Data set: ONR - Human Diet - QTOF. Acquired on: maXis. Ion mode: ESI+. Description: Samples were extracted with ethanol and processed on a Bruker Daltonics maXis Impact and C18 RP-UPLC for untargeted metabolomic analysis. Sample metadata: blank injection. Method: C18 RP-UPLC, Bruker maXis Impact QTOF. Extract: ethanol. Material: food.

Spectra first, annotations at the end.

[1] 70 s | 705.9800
[582.0133, 49]
[602.0213, 207] C17H22FKNO17S+ (C2O3S lost)
[603.0179, 65]
[622.0296, 98] C19H21KNO20+ (HFS2 lost)
[644.0097, 999] C19H22FKO19S+•
[645.0067, 143] C18H21FKNO19S+•
[685.9667, 59]
[705.9789, 339] C19H22FKNO20S2+ precursor
[2] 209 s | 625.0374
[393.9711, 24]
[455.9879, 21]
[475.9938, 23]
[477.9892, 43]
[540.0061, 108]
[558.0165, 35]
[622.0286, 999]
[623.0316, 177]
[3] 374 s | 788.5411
[109.0996, 65]
[124.9965, 52]
[184.0736, 999]
[185.0735, 50]
[226.9553, 54]
[337.2679, 53]
[603.5317, 639]
[604.5404, 201] C39H72O4+•
[605.5461, 113]
[729.4828, 64]
[785.5897, 96]
[4] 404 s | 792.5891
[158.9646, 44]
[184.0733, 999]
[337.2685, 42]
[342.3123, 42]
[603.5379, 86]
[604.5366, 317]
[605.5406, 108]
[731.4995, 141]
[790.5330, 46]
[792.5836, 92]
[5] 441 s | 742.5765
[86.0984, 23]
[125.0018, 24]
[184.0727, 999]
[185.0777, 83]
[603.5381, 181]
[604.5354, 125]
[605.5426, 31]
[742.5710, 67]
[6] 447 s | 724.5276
[109.1014, 74] C8H13+
[120.9666, 258]
[135.1171, 107] C10H15+
[164.0084, 294]
[184.0733, 581]
[279.2704, 208]
[339.2902, 999] C21H39O3+
[340.2907, 112]
[390.2727, 209]
[441.2390, 112] C23H38O6P+
[542.4857, 78]
[561.5182, 196]
[562.5222, 108]
[583.5032, 87]
[587.5421, 120] C39H71O3+ (C2H4NO4P lost)
[681.4783, 438]
[682.4897, 204]
[724.5312, 546] C41H75NO7P+ precursor
[7] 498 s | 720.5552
[86.0977, 25]
[97.1032, 26]
[120.9653, 62]
[121.0986, 20]
[123.1153, 21]
[149.1286, 22]
[164.0081, 120]
[184.0733, 999]
[185.0756, 117]
[279.2689, 53] C19H35O+
[561.5305, 59]
[577.5224, 130]
[578.5291, 47] C33H73NO4P+ (C6H6O4 lost)
[583.5049, 43]
[666.4879, 28]
[681.4821, 121]
[682.4841, 55]
[720.5546, 50] C39H79NO8P+ precursor
[8] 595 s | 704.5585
[85.1006, 71] C6H13+
[95.0859, 35]
[97.1003, 43] C7H13+
[111.1155, 35]
[184.0730, 390]
[265.2512, 47]
[266.2838, 58] C18H36N+
[267.2859, 34]
[279.2707, 92]
[308.2967, 57]
[339.2891, 999] C21H39O3+
[340.2936, 204]
[364.2617, 133] C18H39NO4P+
[365.2636, 42]
[561.5240, 52] C37H69O3+ (C2H10NO4P lost)
[563.5385, 516] C37H71O3+ (C2H8NO4P lost)
[564.5469, 205]
[565.5432, 41]
[9] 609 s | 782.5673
[86.0969, 62] C5H12N+
[146.9816, 536] C2H5NaO4P+
[164.9925, 21]
[184.0733, 999]
[185.0769, 40]
[467.2528, 21]
[577.5195, 169] C37H69O4+
[578.5209, 72]
[599.5013, 309]
[600.5045, 136]
[601.5076, 27]
[723.4932, 289] C39H73NaO8P+ (C3H9N lost)
[724.4967, 136]
[725.4999, 33]
[782.5662, 436] C42H82NNaO8P+ precursor
[10] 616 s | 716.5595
[95.0856, 105] C7H11+
[109.1022, 83]
[121.1018, 80] C9H13+
[135.1154, 66]
[184.0734, 996]
[265.2506, 90]
[280.2981, 97]
[293.2888, 96]
[339.2903, 999] C21H39O3+
[340.2949, 267]
[353.3107, 110]
[378.2748, 118]
[379.2798, 62]
[575.5094, 183]
[576.5070, 78]
[577.5184, 232] C37H69O4+ (C3H10NO3P lost)
[578.5165, 101] C36H68NO4+ (C4H11O3P lost)
[713.5670, 77]
[11] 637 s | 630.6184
[123.0402, 33]
[135.1166, 20]
[197.0790, 27]
[252.2665, 95]
[253.1424, 20]
[264.2681, 999] C18H34N+
[265.2715, 238]
[266.2781, 24]
[282.2790, 105] C18H36NO+
[283.2835, 42]
[571.5103, 33]
[585.5281, 22]
[612.5978, 28]
[627.5303, 23]
[628.5341, 24]
[628.5977, 23]
[630.6179, 95] C42H80NO2+ precursor
[12] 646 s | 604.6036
[236.2366, 62] C16H30N+
[251.1284, 26]
[252.2712, 68]
[253.2711, 25]
[264.2685, 745] C18H34N+
[265.2709, 138]
[282.2795, 138] C18H36NO+
[283.2796, 34]
[587.5999, 22]
[601.3920, 22]
[601.5267, 999]
[602.5315, 476]

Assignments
1 (705.9800): Formula only (level 4): C19H22FNO20S2, [M+K]+.
2 (625.0374): Not annotated.
3 (788.5411): Level 3: PS 36:2 | C42H78NO10P | [M+H]+. Sum composition; the individual chains are not resolved.
4 (792.5891): Lipid: PC O-38:6 (C46H82NO7P, [M+H]+).
5 (742.5765): [M+H]+ of PC O-34:3, C42H80NO7P (rule-based lipid annotation). Sum composition; the individual chains are not resolved.
6 (724.5276): Formula only (level 4): ion C41H75NO7P+; adduct uncertain.
7 (720.5552): [M+H]+ of PC 31:0, C39H78NO8P (rule-based lipid annotation).
8 (704.5585): Composition C39H79NO7P+; not identified further. Class: Glycerophospholipids. Estimated probability 1.00.
9 (782.5673): Level 3: C42H82NO8P | [M+Na]+ | PC 34:1 or isomer. Sum composition; the individual chains are not resolved.
10 (716.5595): [M+H]+ of PC O-32:2, C40H78NO7P (rule-based lipid annotation). Only the total of carbons and double bonds is known.
11 (630.6184): Cer 18:1;O2/24:1, C42H81NO3, [M+H-H2O]+; ceramide by its class-specific fragments. Double-bond positions are not determined.
12 (604.6036): Head-group and chain ions give ceramide: Cer 18:1;O2/22:0, C40H79NO3, [M+H-H2O]+.
